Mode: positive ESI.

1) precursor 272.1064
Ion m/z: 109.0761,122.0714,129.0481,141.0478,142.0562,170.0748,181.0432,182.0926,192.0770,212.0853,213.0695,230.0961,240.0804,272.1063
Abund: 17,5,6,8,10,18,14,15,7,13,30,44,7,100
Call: C11H18N3O3S+; most likely C11H17N3O3S as [M+H]+. No structure assigned. Likely class: Carboxylic acids and derivatives. tR 1.6 min.
Peaks: m/z 109.0761 C6H9N2+ (C5H9NO3S lost); m/z 122.0714 C6H8N3+ (C5H10O3S lost); m/z 129.0481 C5H9N2S+ (C6H9NO3 lost); m/z 141.0478 C6H9N2S+ (C5H9NO3 lost); m/z 170.0748 C7H12N3S+ (C4H6O3 lost); m/z 181.0432 C8H9N2OS+ (C3H9NO2 lost); m/z 182.0926 C8H12N3O2+ (C3H6OS lost); m/z 192.0770 C9H10N3O2+ (C2H8OS lost); m/z 212.0853 C9H14N3OS+ (C2H4O2 lost); m/z 213.0695 C9H13N2O2S+ (C2H5NO lost); m/z 230.0961 C9H16N3O2S+ (C2H2O lost); m/z 240.0804 C10H14N3O2S+ (CH4O lost); m/z 272.1063 precursor
Possible structures for C11H17N3O3S [M+H]+ (probability): COC(=O)C(Cc1c(SC)ncn1C)NC(C)=O (in silico) (11%); none of these (89%)

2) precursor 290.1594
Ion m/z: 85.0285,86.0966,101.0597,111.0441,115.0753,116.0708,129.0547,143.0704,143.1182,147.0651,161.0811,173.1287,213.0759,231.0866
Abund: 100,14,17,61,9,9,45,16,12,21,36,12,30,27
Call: Lipid: CAR 6:1;O2 (C13H23NO6, [M+H]+). tR 1.7 min.
Peaks: m/z 85.0285 C4H5O2+; m/z 86.0966 C5H12N+; m/z 101.0597 C5H9O2+ (C8H15NO4 lost); m/z 111.0441 C6H7O2+ (C7H17NO4 lost); m/z 115.0753 C6H11O2+ (C7H13NO4 lost); m/z 116.0708 C5H10NO2+ (C8H14O4 lost); m/z 129.0547 C6H9O3+ (C7H15NO3 lost); m/z 143.0704 C7H11O3+ (C6H13NO3 lost); m/z 147.0651 C6H11O4+ (C7H13NO2 lost); m/z 161.0811 C7H13O4+ (C6H11NO2 lost); m/z 213.0759 C10H13O5+ (C3H11NO lost); m/z 231.0866 C10H15O6+ (C3H9N lost)

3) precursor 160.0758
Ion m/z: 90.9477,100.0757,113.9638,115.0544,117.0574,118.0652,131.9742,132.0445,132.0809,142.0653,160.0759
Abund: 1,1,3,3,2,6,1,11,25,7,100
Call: Composition C10H10NO+; not identified further. tR 2.0 min.
Peaks: m/z 115.0544 C9H7+ (CH3NO lost); m/z 118.0652 C8H8N+ (C2H2O lost); m/z 132.0445 C8H6NO+ (C2H4 lost); m/z 132.0809 C9H10N+ (CO lost); m/z 142.0653 C10H8N+ (H2O lost); m/z 160.0759 precursor

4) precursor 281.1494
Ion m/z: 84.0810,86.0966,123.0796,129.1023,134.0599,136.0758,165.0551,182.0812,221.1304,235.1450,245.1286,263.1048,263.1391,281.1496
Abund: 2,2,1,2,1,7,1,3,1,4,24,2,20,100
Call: Composition C14H21N2O4+; not identified further. tR 2.0 min.
Peaks: m/z 84.0810 C5H10N+ (C9H11NO4 lost); m/z 86.0966 C5H12N+ (C9H9NO4 lost); m/z 123.0796 C8H11O+ (C6H10N2O3 lost); m/z 129.1023 C6H13N2O+ (C8H8O3 lost); m/z 134.0599 C8H8NO+ (C6H13NO3 lost); m/z 136.0758 C8H10NO+ (C6H11NO3 lost); m/z 165.0551 C9H9O3+ (C5H12N2O lost); m/z 182.0812 C9H12NO3+ (C5H9NO lost); m/z 235.1450 C13H19N2O2+ (CH2O2 lost); m/z 245.1286 C14H17N2O2+ (2 H2O lost); m/z 263.1391 C14H19N2O3+ (H2O lost); m/z 281.1496 precursor

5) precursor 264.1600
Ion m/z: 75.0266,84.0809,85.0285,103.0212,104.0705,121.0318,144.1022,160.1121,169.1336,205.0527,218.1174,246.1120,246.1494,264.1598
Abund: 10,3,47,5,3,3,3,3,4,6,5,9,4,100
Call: Composition C15H22NO3+; not identified further. tR 2.0 min.
Peaks: m/z 84.0809 C5H10N+ (C10H12O3 lost); m/z 85.0285 C4H5O2+ (C11H17NO lost); m/z 104.0705 C4H10NO2+ (C11H12O lost); m/z 144.1022 C7H14NO2+ (C8H8O lost); m/z 160.1121 C11H14N+ (C4H8O3 lost); m/z 218.1174 C13H16NO2+ (C2H6O lost); m/z 246.1494 C15H20NO2+ (H2O lost); m/z 264.1598 precursor

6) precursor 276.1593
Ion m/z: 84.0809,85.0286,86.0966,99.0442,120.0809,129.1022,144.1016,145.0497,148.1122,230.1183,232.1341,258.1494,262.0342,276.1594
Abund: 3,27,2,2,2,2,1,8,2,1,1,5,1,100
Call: Composition C16H22NO3+; not identified further. tR 2.1 min.
Peaks: m/z 84.0809 C5H10N+ (C11H12O3 lost); m/z 85.0286 C4H5O2+ (C12H17NO lost); m/z 86.0966 C5H12N+ (C11H10O3 lost); m/z 99.0442 C5H7O2+ (C11H15NO lost); m/z 120.0809 C8H10N+ (C8H12O3 lost); m/z 144.1016 C7H14NO2+ (C9H8O lost); m/z 148.1122 C10H14N+ (C6H8O3 lost); m/z 258.1494 C16H20NO2+ (H2O lost); m/z 276.1594 precursor

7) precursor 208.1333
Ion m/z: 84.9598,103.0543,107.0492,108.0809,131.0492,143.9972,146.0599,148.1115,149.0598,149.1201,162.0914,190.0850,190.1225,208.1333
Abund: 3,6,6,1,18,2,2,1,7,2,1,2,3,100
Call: Composition C12H18NO2+; not identified further. tR 2.1 min.
Peaks: m/z 103.0543 C8H7+ (C4H11NO2 lost); m/z 107.0492 C7H7O+ (C5H11NO lost); m/z 108.0809 C7H10N+ (C5H8O2 lost); m/z 131.0492 C9H7O+ (C3H11NO lost); m/z 146.0599 C9H8NO+ (C3H10O lost); m/z 148.1115 C10H14N+ (C2H4O2 lost); m/z 149.0598 C9H9O2+ (C3H9N lost); m/z 162.0914 C10H12NO+ (C2H6O lost); m/z 190.1225 C12H16NO+ (H2O lost); m/z 208.1333 precursor

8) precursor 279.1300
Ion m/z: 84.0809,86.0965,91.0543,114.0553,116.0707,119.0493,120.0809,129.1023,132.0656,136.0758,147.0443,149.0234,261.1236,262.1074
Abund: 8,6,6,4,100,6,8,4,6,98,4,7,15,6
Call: No confident match or formula. tR 2.1 min.

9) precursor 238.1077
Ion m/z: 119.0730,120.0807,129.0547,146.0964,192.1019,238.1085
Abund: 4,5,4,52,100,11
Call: C12H16NO4+; most likely C12H15NO4 as [M+H]+. No structure assigned. tR 2.1 min.
Peaks: m/z 120.0807 C8H10N+ (C4H6O4 lost); m/z 146.0964 C10H12N+ (C2H4O4 lost); m/z 192.1019 C11H14NO2+ (CH2O2 lost); m/z 238.1085 precursor
Possible structures for C12H15NO4 [M+H]+ (probability): 1-carboxyethylphenylalanine, CC(NC(Cc1ccccc1)C(=O)O)C(=O)O (30%); none of these (70%)

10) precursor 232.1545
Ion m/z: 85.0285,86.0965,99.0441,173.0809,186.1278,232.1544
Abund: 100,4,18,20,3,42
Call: Level 3: CAR 4:0 | C11H21NO4 | [M+H]+. tR 2.1 min.
Peaks: m/z 85.0285 C4H5O2+ (C7H17NO2 lost); m/z 99.0441 C5H7O2+ (C6H15NO2 lost); m/z 173.0809 C8H13O4+ (C3H9N lost); m/z 232.1544 precursor

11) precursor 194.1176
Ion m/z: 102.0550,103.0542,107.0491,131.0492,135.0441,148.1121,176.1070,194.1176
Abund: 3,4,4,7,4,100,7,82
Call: C11H16NO2+; most likely C11H15NO2 as [M+H]+. No structure assigned. Likely class: Carboxylic acids and derivatives. tR 2.2 min.
Peaks: m/z 131.0492 C9H7O+ (C2H9NO lost); m/z 135.0441 C8H7O2+ (C3H9N lost); m/z 148.1121 C10H14N+ (CH2O2 lost); m/z 176.1070 C11H14NO+ (H2O lost); m/z 194.1176 precursor
Possible structures for C11H15NO2 [M+H]+ (probability): N,N-Dimethyl-phenylalanine, CN(C)C(Cc1ccccc1)C(=O)O (35%); none of these (65%)

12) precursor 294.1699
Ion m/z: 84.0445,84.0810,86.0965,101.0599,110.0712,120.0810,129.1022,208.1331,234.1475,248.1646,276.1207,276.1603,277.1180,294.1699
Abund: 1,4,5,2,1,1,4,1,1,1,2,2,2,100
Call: Composition C16H24NO4+; not identified further. tR 2.2 min.
Peaks: m/z 84.0445 C4H6NO+; m/z 84.0810 C5H10N+; m/z 86.0965 C5H12N+; m/z 101.0599 C5H9O2+ (C11H15NO2 lost); m/z 120.0810 C8H10N+ (C8H14O4 lost); m/z 208.1331 C12H18NO2+ (C4H6O2 lost); m/z 248.1646 C15H22NO2+ (CH2O2 lost); m/z 276.1603 C16H22NO3+ (H2O lost); m/z 294.1699 precursor

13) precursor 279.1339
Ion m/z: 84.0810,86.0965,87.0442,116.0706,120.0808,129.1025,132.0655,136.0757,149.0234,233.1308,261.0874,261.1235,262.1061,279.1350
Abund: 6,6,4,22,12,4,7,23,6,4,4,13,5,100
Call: Composition C14H19N2O4+; not identified further. Likely class: Carboxylic acids and derivatives. tR 2.2 min.
Peaks: m/z 84.0810 C5H10N+ (C9H9NO4 lost); m/z 86.0965 C5H12N+ (C9H7NO4 lost); m/z 87.0442 C4H7O2+ (C10H12N2O2 lost); m/z 116.0706 C5H10NO2+ (C9H9NO2 lost); m/z 120.0808 C8H10N+ (C6H9NO4 lost); m/z 129.1025 C6H13N2O+ (C8H6O3 lost); m/z 132.0655 C5H10NO3+ (C9H9NO lost); m/z 136.0757 C8H10NO+ (C6H9NO3 lost); m/z 149.0234 C8H5O3+ (C6H14N2O lost); m/z 261.1235 C14H17N2O3+ (H2O lost); m/z 279.1350 precursor

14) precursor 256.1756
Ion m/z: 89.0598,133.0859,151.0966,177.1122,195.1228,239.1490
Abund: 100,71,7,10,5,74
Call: pentaethylene glycol, OCCOCCOCCOCCOCCO; C10H22O6, [M+NH4]+. No standard was run. Likely class: Organooxygen compounds. tR 2.3 min.
Peaks: m/z 89.0598 C4H9O2+ (C6H17NO4 lost); m/z 133.0859 C6H13O3+ (C4H13NO3 lost); m/z 151.0966 C6H15O4+ (C4H11NO2 lost); m/z 177.1122 C8H17O4+ (C2H9NO2 lost); m/z 195.1228 C8H19O5+ (C2H7NO lost); m/z 239.1490 C10H23O6+ (NH3 lost)
Possible structures for C10H22O6 [M+NH4]+ (probability): pentaethylene glycol, OCCOCCOCCOCCOCCO (91%); none of these (9%)

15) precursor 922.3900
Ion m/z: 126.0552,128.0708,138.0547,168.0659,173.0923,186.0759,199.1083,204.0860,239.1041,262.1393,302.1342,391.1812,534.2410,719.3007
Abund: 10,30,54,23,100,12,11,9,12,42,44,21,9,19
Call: (NAG)(anNAM)-AemA, CC(=O)NC1C(OC2C3COC(O3)C(NC(C)=O)C2OC(C)C(=O)NC(C)C(=O)NC(CCC(=O)NC(CCCC(N)C(=O)O)C(=O)NC(C)C(=O)O)C(=O)O)OC(CO)C(O)C1O or a close isomer (C37H59N7O20, [M+H]+). Likely class: Carboxylic acids and derivatives. tR 2.4 min.
Peaks: m/z 126.0552 C6H8NO2+; m/z 128.0708 C6H10NO2+; m/z 138.0547 C7H8NO2+; m/z 168.0659 C8H10NO3+; m/z 173.0923 C7H13N2O3+; m/z 186.0759 C8H12NO4+; m/z 199.1083 C9H15N2O3+; m/z 204.0860 C8H14NO5+; m/z 239.1041 C12H11N6+; m/z 262.1393 C10H20N3O5+; m/z 302.1342 C12H20N3O6+
Possible structures for C37H59N7O20 [M+H]+ (probability): (NAG)(anNAM)-AemA, CC(=O)NC1C(OC2C3COC(O3)C(NC(C)=O)C2OC(C)C(=O)NC(C)C(=O)NC(CCC(=O)NC(CCCC(N)C(=O)O)C(=O)NC(C)C(=O)O)C(=O)O)OC(CO)C(O)C1O (24%); CC(=O)NC1C(OC2C3COC(O3)C(NC(C)=O)C2OC(C)C(=O)NC(C)C(=O)NC(CCC(=O)O)C(=O)NC(CCCC(N)C(=O)O)C(=O)NC(C)C(=O)O)OC(CO)C(O)C1O (4%); none of these (72%)

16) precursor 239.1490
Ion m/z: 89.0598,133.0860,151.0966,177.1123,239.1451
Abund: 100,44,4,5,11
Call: Composition C10H23O6+; not identified further. Likely class: Organooxygen compounds. May be an in-source fragment. tR 2.5 min.
Peaks: m/z 89.0598 C4H9O2+ (C6H14O4 lost); m/z 133.0860 C6H13O3+ (C4H10O3 lost); m/z 177.1123 C8H17O4+ (C2H6O2 lost)

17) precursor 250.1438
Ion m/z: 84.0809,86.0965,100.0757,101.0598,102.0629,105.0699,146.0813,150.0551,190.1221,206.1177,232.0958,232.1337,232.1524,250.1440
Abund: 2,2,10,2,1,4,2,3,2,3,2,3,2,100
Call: Composition C14H20NO3+; not identified further. tR 2.5 min.
Peaks: m/z 84.0809 C5H10N+ (C9H10O3 lost); m/z 86.0965 C5H12N+ (C9H8O3 lost); m/z 100.0757 C5H10NO+ (C9H10O2 lost); m/z 101.0598 C5H9O2+ (C9H11NO lost); m/z 105.0699 C8H9+ (C6H11NO3 lost); m/z 146.0813 C6H12NO3+ (C8H8 lost); m/z 150.0551 C8H8NO2+ (C6H12O lost); m/z 190.1221 C12H16NO+ (C2H4O2 lost); m/z 206.1177 C12H16NO2+ (C2H4O lost); m/z 232.1337 C14H18NO2+ (H2O lost); m/z 250.1440 precursor

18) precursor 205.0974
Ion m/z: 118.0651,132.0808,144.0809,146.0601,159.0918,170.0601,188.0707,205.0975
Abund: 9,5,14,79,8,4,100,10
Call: [M+H]+ of Tryptophan (C11H12N2O2); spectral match. C(=O)(O)C(N)Cc1c[nH]c2ccccc12 The spectrum does not separate it from O=C(O)CNCc1c[nH]c2ccccc12. Belongs to Organoheterocyclic compounds / Indoles and derivatives. tR 2.5 min.
Peaks: m/z 118.0651 C8H8N+ (C3H5NO2 lost); m/z 132.0808 C9H10N+ (C2H3NO2 lost); m/z 144.0809 C10H10N+ (CH3NO2 lost); m/z 146.0601 C9H8NO+ (C2H5NO lost); m/z 159.0918 C10H11N2+ (CH2O2 lost); m/z 170.0601 C11H8NO+ (H2O + NH3 lost); m/z 188.0707 C11H10NO2+ (NH3 lost); m/z 205.0975 precursor

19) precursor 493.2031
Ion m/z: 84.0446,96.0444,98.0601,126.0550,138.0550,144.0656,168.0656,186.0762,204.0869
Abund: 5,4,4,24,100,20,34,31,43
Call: Composition C20H33N2O12+; not identified further. Likely class: Organooxygen compounds. tR 2.5 min.
Peaks: m/z 84.0446 C4H6NO+; m/z 96.0444 C5H6NO+; m/z 98.0601 C5H8NO+; m/z 126.0550 C6H8NO2+; m/z 138.0550 C7H8NO2+; m/z 144.0656 C6H10NO3+; m/z 168.0656 C8H10NO3+; m/z 186.0762 C8H12NO4+; m/z 204.0869 C8H14NO5+

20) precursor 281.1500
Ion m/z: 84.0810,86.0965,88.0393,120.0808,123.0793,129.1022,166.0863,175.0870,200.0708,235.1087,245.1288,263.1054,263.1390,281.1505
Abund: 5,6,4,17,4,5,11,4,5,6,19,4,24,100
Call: Tentative composition C14H21N2O4+. tR 2.6 min.
Peaks: m/z 84.0810 C5H10N+ (C9H11NO4 lost); m/z 86.0965 C5H12N+ (C9H9NO4 lost); m/z 88.0393 C3H6NO2+ (C11H15NO2 lost); m/z 120.0808 C8H10N+ (C6H11NO4 lost); m/z 129.1022 C6H13N2O+ (C8H8O3 lost); m/z 166.0863 C9H12NO2+ (C5H9NO2 lost); m/z 175.0870 C10H11N2O+ (C4H10O3 lost); m/z 200.0708 C12H10NO2+ (C2H11NO2 lost); m/z 235.1087 C12H15N2O3+ (C2H6O lost); m/z 245.1288 C14H17N2O2+ (2 H2O lost); m/z 263.1390 C14H19N2O3+ (H2O lost); m/z 281.1505 precursor

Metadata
Source given for the study: environmental samples
Acquired on: Q Exactive
Study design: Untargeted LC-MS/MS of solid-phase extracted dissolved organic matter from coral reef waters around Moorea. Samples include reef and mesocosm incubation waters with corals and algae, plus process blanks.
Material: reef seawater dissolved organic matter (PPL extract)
Setting: coral reef, Moorea
Extract: solid-phase extraction (PPL)
Project: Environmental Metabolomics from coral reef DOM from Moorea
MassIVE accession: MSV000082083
